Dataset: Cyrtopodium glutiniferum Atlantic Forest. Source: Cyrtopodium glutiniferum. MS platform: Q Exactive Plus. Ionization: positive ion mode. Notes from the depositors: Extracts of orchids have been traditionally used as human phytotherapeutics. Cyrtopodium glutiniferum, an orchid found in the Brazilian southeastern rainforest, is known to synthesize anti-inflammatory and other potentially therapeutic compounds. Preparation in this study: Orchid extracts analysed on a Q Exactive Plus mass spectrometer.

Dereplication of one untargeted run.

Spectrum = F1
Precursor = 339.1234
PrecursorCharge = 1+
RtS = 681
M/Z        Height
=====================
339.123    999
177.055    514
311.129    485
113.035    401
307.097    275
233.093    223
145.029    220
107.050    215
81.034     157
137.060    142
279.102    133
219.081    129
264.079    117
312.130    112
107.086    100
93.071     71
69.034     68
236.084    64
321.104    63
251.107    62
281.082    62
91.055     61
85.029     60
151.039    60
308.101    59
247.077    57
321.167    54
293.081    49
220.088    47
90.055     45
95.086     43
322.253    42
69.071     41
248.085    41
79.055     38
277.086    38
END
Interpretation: Ion formula C20H19O5+; adduct and structure open. Estimated probability 0.97.
Assigned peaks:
339.123: precursor
311.129: C19H19O4+
281.082: C17H13O4+
264.079: C17H12O3+•
251.107: C17H15O2+
247.077: C17H11O2+
236.084: C16H12O2+•
219.081: C16H11O+
177.055: C10H9O3+
151.039: C8H7O3+
145.029: C9H5O2+
137.060: C8H9O2+
107.086: C8H11+
107.050: C7H7O+
95.086: C7H11+
93.071: C7H9+
91.055: C7H7+
85.029: C4H5O2+
81.034: C5H5O+
79.055: C6H7+
69.071: C5H9+
69.034: C4H5O+

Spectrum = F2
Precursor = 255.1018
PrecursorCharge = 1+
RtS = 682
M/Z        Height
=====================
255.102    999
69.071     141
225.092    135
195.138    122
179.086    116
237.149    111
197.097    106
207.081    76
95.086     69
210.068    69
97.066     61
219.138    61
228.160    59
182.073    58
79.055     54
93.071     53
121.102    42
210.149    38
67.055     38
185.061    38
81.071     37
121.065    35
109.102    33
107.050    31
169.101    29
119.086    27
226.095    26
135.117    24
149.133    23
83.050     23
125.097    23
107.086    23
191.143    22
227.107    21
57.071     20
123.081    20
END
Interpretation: Ion formula C16H15O3+; adduct and structure open. Estimated probability 0.94.
Assigned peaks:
255.102: precursor
225.092: C15H13O2+
210.068: C14H10O2+•
207.081: C15H11O+
197.097: C14H13O+
185.061: C12H9O2+
182.073: C13H10O+•
179.086: C14H11+
169.101: C13H13+
123.081: C8H11O+
121.065: C8H9O+
119.086: C9H11+
107.086: C8H11+
107.050: C7H7O+
97.066: C6H9O+
93.071: C7H9+
83.050: C5H7O+
81.071: C6H9+
79.055: C6H7+
69.071: C5H9+
67.055: C5H7+
57.071: C4H9+

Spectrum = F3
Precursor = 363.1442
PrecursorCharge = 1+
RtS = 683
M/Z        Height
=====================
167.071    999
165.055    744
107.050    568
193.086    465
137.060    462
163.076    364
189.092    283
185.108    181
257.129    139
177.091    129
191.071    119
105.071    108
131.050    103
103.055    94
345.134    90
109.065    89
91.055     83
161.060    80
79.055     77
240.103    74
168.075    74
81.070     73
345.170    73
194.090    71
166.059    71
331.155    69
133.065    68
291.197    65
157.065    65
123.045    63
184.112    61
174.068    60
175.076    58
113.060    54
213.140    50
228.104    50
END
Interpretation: Ion C19H23O7+, likely [M+H]+ of C19H22O7; structure open. Estimated probability 0.96.
Assigned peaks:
193.086: C11H13O3+
191.071: C11H11O3+
189.092: C12H13O2+
177.091: C11H13O2+
175.076: C11H11O2+
167.071: C9H11O3+
165.055: C9H9O3+
163.076: C10H11O2+
161.060: C10H9O2+
157.065: C11H9O+
137.060: C8H9O2+
133.065: C9H9O+
131.050: C9H7O+
123.045: C7H7O2+
113.060: C6H9O2+
109.065: C7H9O+
107.050: C7H7O+
105.071: C8H9+
103.055: C8H7+
91.055: C7H7+
81.070: C6H9+
79.055: C6H7+

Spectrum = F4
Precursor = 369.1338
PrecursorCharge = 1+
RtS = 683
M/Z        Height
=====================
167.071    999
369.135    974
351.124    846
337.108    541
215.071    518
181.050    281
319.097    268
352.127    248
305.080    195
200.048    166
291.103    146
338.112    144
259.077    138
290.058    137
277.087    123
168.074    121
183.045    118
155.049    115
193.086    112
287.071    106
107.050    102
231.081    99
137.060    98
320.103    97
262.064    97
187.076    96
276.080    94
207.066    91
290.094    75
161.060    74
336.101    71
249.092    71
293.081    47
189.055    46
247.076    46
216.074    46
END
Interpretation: Ion formula C21H21O6+; adduct and structure open. Estimated probability 0.98.
Assigned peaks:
369.135: precursor
351.124: C21H19O5+
337.108: C20H17O5+
291.103: C19H15O3+
287.071: C19H11O3+
277.087: C18H13O3+
259.077: C18H11O2+
249.092: C17H13O2+
231.081: C17H11O+
215.071: C13H11O3+
207.066: C11H11O4+
200.048: C12H8O3+•
193.086: C11H13O3+
189.055: C11H9O3+
187.076: C12H11O2+
183.045: C12H7O2+
181.050: C9H9O4+
167.071: C9H11O3+
161.060: C10H9O2+
155.049: C11H7O+
137.060: C8H9O2+
107.050: C7H7O+

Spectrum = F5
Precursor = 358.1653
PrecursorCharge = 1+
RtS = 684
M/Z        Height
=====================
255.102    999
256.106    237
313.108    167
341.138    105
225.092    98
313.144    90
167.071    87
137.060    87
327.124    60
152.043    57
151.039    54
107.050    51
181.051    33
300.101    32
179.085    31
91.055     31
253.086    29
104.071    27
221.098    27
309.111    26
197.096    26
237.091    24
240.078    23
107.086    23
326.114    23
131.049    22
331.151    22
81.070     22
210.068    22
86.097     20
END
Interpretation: Tentative composition C20H24NO5+. Estimated probability 0.75.
Assigned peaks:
327.124: C19H19O5+
313.144: C19H21O4+
313.108: C18H17O5+
255.102: C16H15O3+
225.092: C15H13O2+
167.071: C9H11O3+
151.039: C8H7O3+
137.060: C8H9O2+
107.050: C7H7O+

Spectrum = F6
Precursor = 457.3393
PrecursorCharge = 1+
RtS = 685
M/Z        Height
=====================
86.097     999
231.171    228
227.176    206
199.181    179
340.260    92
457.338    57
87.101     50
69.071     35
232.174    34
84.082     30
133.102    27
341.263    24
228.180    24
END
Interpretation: Ion C23H45N4O5+, likely [M+H]+ of C23H44N4O5; structure open. Estimated probability 0.98.
Assigned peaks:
457.338: precursor
340.260: C18H34N3O3+
231.171: C11H23N2O3+
227.176: C12H23N2O2+
199.181: C11H23N2O+
86.097: C5H12N+

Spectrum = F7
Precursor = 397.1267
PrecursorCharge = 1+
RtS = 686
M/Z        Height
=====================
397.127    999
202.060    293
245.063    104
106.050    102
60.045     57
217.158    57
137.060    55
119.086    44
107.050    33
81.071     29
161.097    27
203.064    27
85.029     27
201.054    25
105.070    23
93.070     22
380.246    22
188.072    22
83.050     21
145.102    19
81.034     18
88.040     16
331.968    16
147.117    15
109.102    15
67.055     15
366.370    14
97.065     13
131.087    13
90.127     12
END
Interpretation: Ion C20H22NaO7+, likely [M+Na]+ of C20H22O7; structure open. Estimated probability 0.92.
Possible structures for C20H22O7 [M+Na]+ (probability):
COc1cc(C(=O)C(CO)Oc2ccc(C=CCO)cc2OC)ccc1O (in silico): 0.18
COc1cc(C2Oc3cc(C=CCO)cc(OC)c3OC2CO)ccc1O: 0.04
other: 0.78
Assigned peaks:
397.127: precursor
202.060: C10H11NaO3+•
201.054: C10H10NaO3+
161.097: C11H13O+
147.117: C11H15+
145.102: C11H13+
137.060: C8H9O2+
131.087: C10H11+
119.086: C9H11+
109.102: C8H13+
107.050: C7H7O+
105.070: C8H9+
97.065: C6H9O+
93.070: C7H9+
85.029: C4H5O2+
83.050: C5H7O+
81.071: C6H9+
81.034: C5H5O+
67.055: C5H7+

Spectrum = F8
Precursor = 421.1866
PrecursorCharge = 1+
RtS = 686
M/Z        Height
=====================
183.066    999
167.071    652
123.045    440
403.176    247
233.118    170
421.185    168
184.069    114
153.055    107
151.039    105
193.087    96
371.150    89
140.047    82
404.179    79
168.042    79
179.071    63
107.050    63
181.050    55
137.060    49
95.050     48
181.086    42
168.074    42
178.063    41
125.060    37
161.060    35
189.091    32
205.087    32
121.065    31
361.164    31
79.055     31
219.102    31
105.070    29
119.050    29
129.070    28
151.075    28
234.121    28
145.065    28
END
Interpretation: Ion C22H29O8+, likely [M+H]+ of C22H28O8; structure open. Estimated probability 0.92.
Possible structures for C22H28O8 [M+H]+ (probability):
COc1cc(CC2COCC2Cc2cc(OC)c(O)c(OC)c2O)cc(OC)c1O (in silico): 0.16
other: 0.84
Assigned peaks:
421.185: precursor
403.176: C22H27O7+
371.150: C21H23O6+
233.118: C14H17O3+
193.087: C11H13O3+
183.066: C9H11O4+
181.086: C10H13O3+
181.050: C9H9O4+
179.071: C10H11O3+
167.071: C9H11O3+
153.055: C8H9O3+
151.039: C8H7O3+
137.060: C8H9O2+
123.045: C7H7O2+
107.050: C7H7O+
95.050: C6H7O+

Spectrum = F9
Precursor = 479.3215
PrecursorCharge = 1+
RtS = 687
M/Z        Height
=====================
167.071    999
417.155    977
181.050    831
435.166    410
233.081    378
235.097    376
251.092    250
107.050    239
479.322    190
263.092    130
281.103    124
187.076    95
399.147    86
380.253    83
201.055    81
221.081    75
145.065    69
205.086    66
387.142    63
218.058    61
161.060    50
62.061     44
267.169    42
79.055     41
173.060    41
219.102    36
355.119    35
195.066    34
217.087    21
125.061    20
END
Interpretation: Ion C23H44N4NaO5+, likely [M+Na]+ of C23H44N4O5; structure open. This ion alone may not settle the call. Estimated probability 0.91.
Assigned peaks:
479.322: precursor
201.055: C12H9O3+
187.076: C12H11O2+
173.060: C11H9O2+
167.071: C9H11O3+
161.060: C10H9O2+
145.065: C10H9O+
107.050: C7H7O+
79.055: C6H7+
62.061: C2H8NO+

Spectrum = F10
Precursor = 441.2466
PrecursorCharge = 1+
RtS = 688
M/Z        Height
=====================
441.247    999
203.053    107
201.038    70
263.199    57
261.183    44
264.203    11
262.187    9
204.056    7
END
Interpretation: Ion C21H38NaO8+, likely [M+Na]+ of C21H38O8; structure open. Estimated probability 0.98.
Assigned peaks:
441.247: precursor
263.199: C15H28NaO2+
261.183: C15H26NaO2+
203.053: C6H12NaO6+
201.038: C6H10NaO6+

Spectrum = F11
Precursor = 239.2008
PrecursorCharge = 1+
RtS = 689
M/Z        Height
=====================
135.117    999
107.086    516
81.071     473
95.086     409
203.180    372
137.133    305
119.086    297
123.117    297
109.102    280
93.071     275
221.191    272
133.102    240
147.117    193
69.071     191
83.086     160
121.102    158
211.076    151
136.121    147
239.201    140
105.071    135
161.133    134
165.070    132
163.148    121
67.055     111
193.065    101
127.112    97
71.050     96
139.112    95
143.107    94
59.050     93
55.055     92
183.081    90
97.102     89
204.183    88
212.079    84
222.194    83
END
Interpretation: Ion C15H27O2+, likely [M+H]+ of C15H26O2; structure open. Estimated probability 0.73.
Assigned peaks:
239.201: precursor
221.191: C15H25O+
203.180: C15H23+
163.148: C12H19+
161.133: C12H17+
143.107: C8H15O2+
139.112: C9H15O+
137.133: C10H17+
135.117: C10H15+
127.112: C8H15O+
123.117: C9H15+
121.102: C9H13+
119.086: C9H11+
109.102: C8H13+
107.086: C8H11+
105.071: C8H9+
97.102: C7H13+
95.086: C7H11+
93.071: C7H9+
83.086: C6H11+
81.071: C6H9+
71.050: C4H7O+
69.071: C5H9+
67.055: C5H7+
59.050: C3H7O+
55.055: C4H7+

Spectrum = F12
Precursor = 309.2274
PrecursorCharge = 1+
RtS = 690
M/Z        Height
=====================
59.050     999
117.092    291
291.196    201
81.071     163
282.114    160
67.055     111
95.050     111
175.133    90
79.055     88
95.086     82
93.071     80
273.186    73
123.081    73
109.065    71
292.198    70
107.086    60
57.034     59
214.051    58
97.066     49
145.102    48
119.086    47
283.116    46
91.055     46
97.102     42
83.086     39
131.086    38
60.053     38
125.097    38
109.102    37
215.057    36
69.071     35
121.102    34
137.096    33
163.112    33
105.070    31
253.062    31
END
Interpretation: Ion C15H33O6+, likely [M+H]+ of C15H32O6; structure open. Estimated probability 0.99.
Possible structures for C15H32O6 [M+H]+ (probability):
PPG (5), CC(O)COC(C)COC(C)COC(C)COC(C)CO: 0.15
other: 0.85
Assigned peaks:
175.133: C9H19O3+
145.102: C11H13+
123.081: C8H11O+
119.086: C9H11+
117.092: C6H13O2+
109.065: C7H9O+
107.086: C8H11+
97.102: C7H13+
97.066: C6H9O+
95.086: C7H11+
95.050: C6H7O+
93.071: C7H9+
91.055: C7H7+
81.071: C6H9+
79.055: C6H7+
67.055: C5H7+
59.050: C3H7O+
57.034: C3H5O+
